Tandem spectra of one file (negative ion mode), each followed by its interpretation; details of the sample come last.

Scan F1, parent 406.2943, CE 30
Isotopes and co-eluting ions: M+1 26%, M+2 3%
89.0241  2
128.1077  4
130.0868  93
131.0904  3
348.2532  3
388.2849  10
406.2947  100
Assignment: C24H40NO4-; most likely C24H41NO4 as [M-H]-. No structure assigned. Observed at 4.6 min.
Peaks: 406.2947 C24H40NO4- precursor; 388.2849 C24H38NO3-; 130.0868 C6H12NO2-; 128.1077 C7H14NO-

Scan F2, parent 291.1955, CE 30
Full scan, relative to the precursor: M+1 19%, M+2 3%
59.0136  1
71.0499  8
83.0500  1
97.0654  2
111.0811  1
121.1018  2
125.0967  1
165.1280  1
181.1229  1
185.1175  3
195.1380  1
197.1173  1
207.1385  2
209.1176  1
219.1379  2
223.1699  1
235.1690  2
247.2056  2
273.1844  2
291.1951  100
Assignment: Ion formula C18H27O3-; adduct and structure open. Observed at 4.5 min.
Peaks: 291.1951 C18H27O3- precursor; 273.1844 C18H25O2-; 247.2056 C17H27O-; 235.1690 C15H23O2-; 223.1699 C14H23O2-; 219.1379 C14H19O2-; 209.1176 C12H17O3-; 207.1385 C13H19O2-; 197.1173 C11H17O3-; 195.1380 C12H19O2-; 185.1175 C10H17O3-; 181.1229 C11H17O2-; 165.1280 C11H17O-; 125.0967 C8H13O-; 121.1018 C9H13-; 111.0811 C7H11O-; 97.0654 C6H9O-; 83.0500 C5H7O-; 71.0499 C4H7O-; 59.0136 C2H3O2-

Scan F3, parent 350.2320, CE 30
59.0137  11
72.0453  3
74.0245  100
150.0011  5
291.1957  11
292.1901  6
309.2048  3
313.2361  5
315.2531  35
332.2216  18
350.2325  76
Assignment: Ion formula C20H32NO4-; adduct and structure open. Observed at 4.4 min.
Peaks: 350.2325 C20H32NO4- precursor; 332.2216 C20H30NO3-; 292.1901 C17H26NO3-; 291.1957 C18H27O3-; 74.0245 C2H4NO2-; 59.0137 C2H3O2-

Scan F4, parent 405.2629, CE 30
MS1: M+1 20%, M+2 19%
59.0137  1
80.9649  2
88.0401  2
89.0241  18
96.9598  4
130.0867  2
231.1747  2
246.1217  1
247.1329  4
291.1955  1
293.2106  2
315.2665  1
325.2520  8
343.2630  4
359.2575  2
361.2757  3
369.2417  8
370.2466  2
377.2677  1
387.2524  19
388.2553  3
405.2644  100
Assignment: Ion formula C24H37O5-; adduct and structure open. Observed at 4.5 min.
Peaks: 405.2644 C24H37O5- precursor; 387.2524 C24H35O4-; 377.2677 C23H37O4-; 369.2417 C24H33O3-; 359.2575 C23H35O3-; 343.2630 C23H35O2-; 325.2520 C23H33O-; 293.2106 C18H29O3-; 291.1955 C18H27O3-; 247.1329 C15H19O3-; 231.1747 C16H23O-; 89.0241 C3H5O3-; 59.0137 C2H3O2-

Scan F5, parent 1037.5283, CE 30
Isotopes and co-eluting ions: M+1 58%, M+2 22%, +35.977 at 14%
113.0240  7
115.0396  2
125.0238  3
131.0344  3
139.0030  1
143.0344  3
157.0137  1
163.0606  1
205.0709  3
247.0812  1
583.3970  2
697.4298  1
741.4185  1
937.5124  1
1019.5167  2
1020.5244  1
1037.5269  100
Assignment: C53H81O20-; most likely C53H82O20 as [M-H]-. No structure assigned. Observed at 4.5 min.
Peaks: 1037.5269 C53H81O20- precursor; 1019.5167 C53H79O19-; 937.5124 C49H77O17-; 741.4185 C42H61O11-; 697.4298 C41H61O9-; 583.3970 C36H55O6-; 247.0812 C10H15O7-; 205.0709 C8H13O6-; 163.0606 C6H11O5-; 157.0137 C6H5O5-; 143.0344 C6H7O4-; 131.0344 C5H7O4-; 125.0238 C6H5O3-; 115.0396 C5H7O3-; 113.0240 C5H5O3-
Ranked candidates for C53H82O20 [M-H]-: 3-Rha(1-2)Ara(1-2)GluA-22-DDMP Soyasaponenol B (NMR), CC1=C(O)C(=O)CC(OC2CC(C)(C)CC3C4=CCC5C6(C)CCC(OC7OC(C(=O)O)C(O)C(O)C7OC7OCC(O)C(O)C7OC7OC(C)C(O)C(O)C7O)C(C)(CO)C6CCC5(C)C4(C)CCC23C)O1, p=25%; none of these, p=75%

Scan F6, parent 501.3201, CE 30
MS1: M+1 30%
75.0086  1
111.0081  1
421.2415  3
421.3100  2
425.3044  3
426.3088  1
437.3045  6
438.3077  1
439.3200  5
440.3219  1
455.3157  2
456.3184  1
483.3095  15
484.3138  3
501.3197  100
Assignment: Ion formula C30H45O6-; adduct and structure open. Observed at 4.4 min.
Peaks: 501.3197 C30H45O6- precursor; 483.3095 C30H43O5-; 455.3157 C29H43O4-; 439.3200 C29H43O3-; 437.3045 C29H41O3-; 425.3044 C28H41O3-; 421.3100 C29H41O2-; 111.0081 C5H3O3-; 75.0086 C2H3O3-

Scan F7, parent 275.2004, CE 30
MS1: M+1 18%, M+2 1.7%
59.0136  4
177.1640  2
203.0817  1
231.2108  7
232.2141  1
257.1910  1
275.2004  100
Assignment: Ion formula C18H27O2-; adduct and structure open. Class: Fatty Acyls. Observed at 4.4 min.
Peaks: 275.2004 C18H27O2- precursor; 257.1910 C18H25O-; 231.2108 C17H27-; 177.1640 C13H21-; 59.0136 C2H3O2-

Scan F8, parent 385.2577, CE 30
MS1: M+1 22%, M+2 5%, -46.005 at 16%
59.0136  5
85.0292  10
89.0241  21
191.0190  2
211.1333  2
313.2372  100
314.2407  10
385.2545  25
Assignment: Ion formula C21H37O6-; adduct and structure open. Observed at 4.6 min.
Peaks: 385.2545 C21H37O6- precursor; 313.2372 C18H33O4-; 89.0241 C3H5O3-; 85.0292 C4H5O2-; 59.0136 C2H3O2-

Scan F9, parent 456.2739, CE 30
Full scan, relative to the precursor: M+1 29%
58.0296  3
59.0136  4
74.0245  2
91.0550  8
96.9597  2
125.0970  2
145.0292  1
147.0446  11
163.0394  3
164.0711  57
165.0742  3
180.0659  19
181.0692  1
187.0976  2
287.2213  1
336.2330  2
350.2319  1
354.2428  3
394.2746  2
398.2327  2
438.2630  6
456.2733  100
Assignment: C27H38NO5-; most likely C27H39NO5 as [M-H]-. No structure assigned. Class: Carboxylic acids and derivatives. Observed at 4.4 min.
Peaks: 456.2733 C27H38NO5- precursor; 438.2630 C27H36NO4-; 394.2746 C26H36NO2-; 354.2428 C23H32NO2-; 180.0659 C9H10NO3-; 164.0711 C9H10NO2-; 163.0394 C9H7O3-; 147.0446 C9H7O2-; 91.0550 C7H7-; 59.0136 C2H3O2-; 58.0296 C2H4NO-

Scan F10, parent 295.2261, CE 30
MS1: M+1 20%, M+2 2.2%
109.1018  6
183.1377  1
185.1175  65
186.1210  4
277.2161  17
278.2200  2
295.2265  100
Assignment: Ion formula C18H31O3-; adduct and structure open. Observed at 4.6 min.
Peaks: 295.2265 C18H31O3- precursor; 277.2161 C18H29O2-; 185.1175 C10H17O3-; 109.1018 C8H13-

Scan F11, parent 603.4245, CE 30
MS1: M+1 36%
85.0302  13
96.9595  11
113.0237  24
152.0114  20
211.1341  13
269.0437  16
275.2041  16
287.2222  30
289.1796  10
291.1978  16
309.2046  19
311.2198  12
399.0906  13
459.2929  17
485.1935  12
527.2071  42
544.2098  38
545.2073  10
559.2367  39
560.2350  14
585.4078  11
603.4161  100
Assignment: Unknown. Observed at 4.5 min.

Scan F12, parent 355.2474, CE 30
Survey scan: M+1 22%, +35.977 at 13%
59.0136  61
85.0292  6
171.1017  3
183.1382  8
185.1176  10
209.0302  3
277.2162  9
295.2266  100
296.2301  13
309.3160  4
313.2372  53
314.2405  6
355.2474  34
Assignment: Ion formula C20H35O5-; adduct and structure open. Observed at 4.5 min.
Peaks: 355.2474 C20H35O5- precursor; 313.2372 C18H33O4-; 295.2266 C18H31O3-; 277.2162 C18H29O2-; 185.1176 C10H17O3-; 183.1382 C11H19O2-; 85.0292 C4H5O2-; 59.0136 C2H3O2-

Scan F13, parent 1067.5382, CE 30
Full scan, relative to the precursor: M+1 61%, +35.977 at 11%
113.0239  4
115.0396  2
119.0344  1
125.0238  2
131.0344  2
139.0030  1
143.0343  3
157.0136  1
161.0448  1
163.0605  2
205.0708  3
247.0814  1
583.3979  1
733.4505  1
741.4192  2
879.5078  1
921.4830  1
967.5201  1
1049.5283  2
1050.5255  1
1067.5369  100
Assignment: Ion formula C54H83O21-; adduct and structure open. Observed at 4.5 min.
Peaks: 1067.5369 C54H83O21- precursor; 1049.5283 C54H81O20-; 921.4830 C48H73O17-; 879.5078 C47H75O15-; 741.4192 C42H61O11-; 733.4505 C41H65O11-; 247.0814 C10H15O7-; 205.0708 C8H13O6-; 163.0605 C6H11O5-; 161.0448 C6H9O5-; 157.0136 C6H5O5-; 143.0343 C6H7O4-; 131.0344 C5H7O4-; 125.0238 C6H5O3-; 119.0344 C4H7O4-; 115.0396 C5H7O3-; 113.0239 C5H5O3-

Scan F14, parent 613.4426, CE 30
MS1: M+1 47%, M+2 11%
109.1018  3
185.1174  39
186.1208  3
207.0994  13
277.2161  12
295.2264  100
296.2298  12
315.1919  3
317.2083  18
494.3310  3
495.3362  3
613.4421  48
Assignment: Ion formula C36H62NaO6-; adduct and structure open. This ion alone may not settle the call. Observed at 4.6 min.
Peaks: 613.4421 C36H62NaO6- precursor; 317.2083 C18H30NaO3-; 295.2264 C18H31O3-; 277.2161 C18H29O2-; 207.0994 C10H16NaO3-; 185.1174 C10H17O3-

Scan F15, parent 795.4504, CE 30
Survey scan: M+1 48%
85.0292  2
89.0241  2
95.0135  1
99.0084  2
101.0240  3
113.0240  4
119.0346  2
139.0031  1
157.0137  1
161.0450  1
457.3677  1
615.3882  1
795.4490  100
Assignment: Ion formula C42H67O14-; adduct and structure open. Observed at 4.6 min.
Peaks: 795.4490 C42H67O14- precursor; 615.3882 C36H55O8-; 457.3677 C30H49O3-; 161.0450 C6H9O5-; 157.0137 C6H5O5-; 119.0346 C4H7O4-; 113.0240 C5H5O3-; 101.0240 C4H5O3-; 99.0084 C4H3O3-; 95.0135 C5H3O2-; 89.0241 C3H5O3-; 85.0292 C4H5O2-

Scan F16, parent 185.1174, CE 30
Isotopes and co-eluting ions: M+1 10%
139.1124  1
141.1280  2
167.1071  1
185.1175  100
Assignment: Ion formula C10H17O3-; adduct and structure open. Observed at 4.6 min.
Peaks: 185.1175 C10H17O3- precursor; 167.1071 C10H15O2-; 141.1280 C9H17O-; 139.1124 C9H15O-

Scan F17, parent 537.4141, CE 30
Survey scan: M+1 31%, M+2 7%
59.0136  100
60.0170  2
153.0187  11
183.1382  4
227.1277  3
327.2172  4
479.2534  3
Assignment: Level 4: C32H57O6-. Observed at 4.4 min.
Peaks: 183.1382 C11H19O2-; 153.0187 C7H5O4-; 59.0136 C2H3O2-

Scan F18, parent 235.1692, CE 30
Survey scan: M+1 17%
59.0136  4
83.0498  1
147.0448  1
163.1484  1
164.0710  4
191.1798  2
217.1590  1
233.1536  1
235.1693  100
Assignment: Ion formula C15H23O2-; adduct and structure open. Observed at 4.5 min.
Peaks: 235.1693 C15H23O2- precursor; 217.1590 C15H21O-; 191.1798 C14H23-; 163.1484 C12H19-; 83.0498 C5H7O-; 59.0136 C2H3O2-

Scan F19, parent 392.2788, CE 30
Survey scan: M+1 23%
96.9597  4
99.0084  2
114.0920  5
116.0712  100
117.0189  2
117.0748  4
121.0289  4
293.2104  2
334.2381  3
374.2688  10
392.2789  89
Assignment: C23H38NO4-; most likely C23H39NO4 as [M-H]-. No structure assigned. Observed at 4.6 min.
Peaks: 392.2789 C23H38NO4- precursor; 374.2688 C23H36NO3-; 116.0712 C5H10NO2-; 114.0920 C6H12NO-

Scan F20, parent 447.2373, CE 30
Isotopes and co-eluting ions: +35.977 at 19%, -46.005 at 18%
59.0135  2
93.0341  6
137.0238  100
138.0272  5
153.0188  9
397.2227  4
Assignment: Not annotated. Observed at 4.5 min.

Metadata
Sample origin: Medicago sativa (alfalfa silage)
Instrument: Thermo Orbitrap Exploris 120
Material: alfalfa silage
Treatment: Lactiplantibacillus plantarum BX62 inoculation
Method: negative mode
Sample: chromatography: Reversed phase; Phenomenex Kinetex HILIC (50 x 2.1 mm, 2.6 μm); factor: BX62 inoculation
Project: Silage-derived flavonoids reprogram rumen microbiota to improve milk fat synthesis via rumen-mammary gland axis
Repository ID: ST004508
